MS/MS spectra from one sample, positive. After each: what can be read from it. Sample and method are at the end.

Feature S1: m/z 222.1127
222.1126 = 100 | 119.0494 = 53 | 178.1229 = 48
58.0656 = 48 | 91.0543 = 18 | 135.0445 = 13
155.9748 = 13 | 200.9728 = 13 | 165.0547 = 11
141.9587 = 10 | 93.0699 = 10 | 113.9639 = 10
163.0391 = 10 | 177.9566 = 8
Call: The ion is C12H16NO3+. Estimated probability 1.00. Eluted at 0.3 min.
Peak formulas, by exact mass: 222.1126: C12H16NO3+ precursor | 178.1229: C11H16NO+ (loss of CO2) | 165.0547: C9H9O3+ (loss of C3H7N) | 163.0391: C9H7O3+ (loss of C3H9N) | 135.0445: C8H7O2+ (loss of C4H9NO) | 119.0494: C8H7O+ (loss of C4H9NO2) | 93.0699: C7H9+ (loss of C5H7NO3) | 91.0543: C7H7+ (loss of C5H9NO3) | 58.0656: C3H8N+ (loss of C9H8O3)

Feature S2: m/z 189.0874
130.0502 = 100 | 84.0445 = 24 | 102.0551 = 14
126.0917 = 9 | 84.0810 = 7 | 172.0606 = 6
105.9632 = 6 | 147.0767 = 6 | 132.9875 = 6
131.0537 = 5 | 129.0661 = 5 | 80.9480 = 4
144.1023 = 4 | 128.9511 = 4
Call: The ion is C7H13N2O4+. Possibly formed in the source. Estimated probability 1.00. Eluted at 0.7 min.
Peak formulas, by exact mass: 172.0606: C7H10NO4+ (loss of NH3) | 147.0767: C5H11N2O3+ (loss of C2H2O) | 130.0502: C5H8NO3+ (loss of C2H5NO) | 129.0661: C5H9N2O2+ (loss of C2H4O2) | 102.0551: C4H8NO2+ (loss of C3H5NO2) | 84.0810: C5H10N+ (loss of C2H3NO4) | 84.0445: C4H6NO+ (loss of C3H7NO3)

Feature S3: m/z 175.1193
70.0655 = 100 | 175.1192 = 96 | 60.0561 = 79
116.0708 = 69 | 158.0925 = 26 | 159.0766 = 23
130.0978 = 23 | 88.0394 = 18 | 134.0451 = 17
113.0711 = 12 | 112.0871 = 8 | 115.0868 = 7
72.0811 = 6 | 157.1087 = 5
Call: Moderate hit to Arginine, N=C(N)NCCCC(N)C(=O)O; C6H14N4O2 as [M+H]+. The formula is firmer than the structure. Eluted at 0.8 min.
Peak formulas, by exact mass: 175.1192: C6H15N4O2+ precursor | 158.0925: C6H12N3O2+ (loss of NH3) | 157.1087: C6H13N4O+ (loss of H2O) | 130.0978: C5H12N3O+ (loss of CH3NO) | 116.0708: C5H10NO2+ (loss of CH5N3) | 115.0868: C5H11N2O+ (loss of CH4N2O) | 113.0711: C5H9N2O+ (loss of CH6N2O) | 112.0871: C5H10N3+ (loss of CH5NO2) | 72.0811: C4H10N+ (loss of C2H5N3O2) | 70.0655: C4H8N+ (loss of C2H7N3O2)

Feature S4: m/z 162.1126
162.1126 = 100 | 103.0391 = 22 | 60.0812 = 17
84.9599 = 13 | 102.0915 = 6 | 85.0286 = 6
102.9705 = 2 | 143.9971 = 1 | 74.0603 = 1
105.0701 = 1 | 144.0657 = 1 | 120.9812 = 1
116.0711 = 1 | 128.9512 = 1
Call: The ion is C7H16NO3+. Estimated probability 1.00. Eluted at 0.8 min.
Peak formulas, by exact mass: 162.1126: C7H16NO3+ precursor | 103.0391: C4H7O3+ (loss of C3H9N) | 102.0915: C5H12NO+ (loss of C2H4O2) | 85.0286: C4H5O2+ (loss of C3H11NO) | 74.0603: C3H8NO+ (loss of C4H8O2) | 60.0812: C3H10N+ (loss of C4H6O3)

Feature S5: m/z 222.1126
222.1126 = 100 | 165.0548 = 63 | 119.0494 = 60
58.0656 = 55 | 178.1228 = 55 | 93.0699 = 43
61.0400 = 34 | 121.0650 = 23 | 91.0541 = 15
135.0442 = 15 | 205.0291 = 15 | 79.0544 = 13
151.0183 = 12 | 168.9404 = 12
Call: The ion is C12H16NO3+. Estimated probability 1.00. Eluted at 0.8 min.
Peak formulas, by exact mass: 222.1126: C12H16NO3+ precursor | 178.1228: C11H16NO+ (loss of CO2) | 165.0548: C9H9O3+ (loss of C3H7N) | 135.0442: C8H7O2+ (loss of C4H9NO) | 121.0650: C8H9O+ (loss of C4H7NO2) | 119.0494: C8H7O+ (loss of C4H9NO2) | 93.0699: C7H9+ (loss of C5H7NO3) | 91.0541: C7H7+ (loss of C5H9NO3) | 79.0544: C6H7+ (loss of C6H9NO3) | 58.0656: C3H8N+ (loss of C9H8O3)

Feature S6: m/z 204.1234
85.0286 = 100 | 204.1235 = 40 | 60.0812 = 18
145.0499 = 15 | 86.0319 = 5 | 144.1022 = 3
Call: Acetylcarnitine, C9H18NO4, [M]+, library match (level 2). SMILES C(C)(=O)OC(CC(=O)O)C[N+](C)(C)C. Eluted at 0.9 min.
Peak formulas, by exact mass: 204.1235: C9H18NO4+ precursor | 145.0499: C6H9O4+ (loss of C3H9N) | 144.1022: C7H14NO2+ (loss of C2H4O2) | 85.0286: C4H5O2+ acylcarnitine marker | 60.0812: C3H10N+ protonated trimethylamine

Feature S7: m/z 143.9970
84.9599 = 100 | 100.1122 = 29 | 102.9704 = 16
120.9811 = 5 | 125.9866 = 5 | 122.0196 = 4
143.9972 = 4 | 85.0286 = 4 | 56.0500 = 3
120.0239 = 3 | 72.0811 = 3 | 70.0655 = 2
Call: Not annotated. Eluted at 1.0 min.

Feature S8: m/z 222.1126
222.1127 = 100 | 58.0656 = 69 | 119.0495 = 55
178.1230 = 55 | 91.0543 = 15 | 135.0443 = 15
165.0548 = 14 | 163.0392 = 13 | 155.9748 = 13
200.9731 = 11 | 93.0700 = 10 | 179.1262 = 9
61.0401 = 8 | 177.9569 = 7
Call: The ion is C12H16NO3+. Estimated probability 1.00. Eluted at 1.0 min.
Peak formulas, by exact mass: 222.1127: C12H16NO3+ precursor | 178.1230: C11H16NO+ (loss of CO2) | 165.0548: C9H9O3+ (loss of C3H7N) | 163.0392: C9H7O3+ (loss of C3H9N) | 135.0443: C8H7O2+ (loss of C4H9NO) | 119.0495: C8H7O+ (loss of C4H9NO2) | 93.0700: C7H9+ (loss of C5H7NO3) | 91.0543: C7H7+ (loss of C5H9NO3) | 58.0656: C3H8N+ (loss of C9H8O3)

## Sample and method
Organism: Rattus norvegicus
MS platform: Q Exactive
Sex: female
Title: Nicotine Feeding Response Metabolomics
Tags: nicotine, untargetted metabolomics
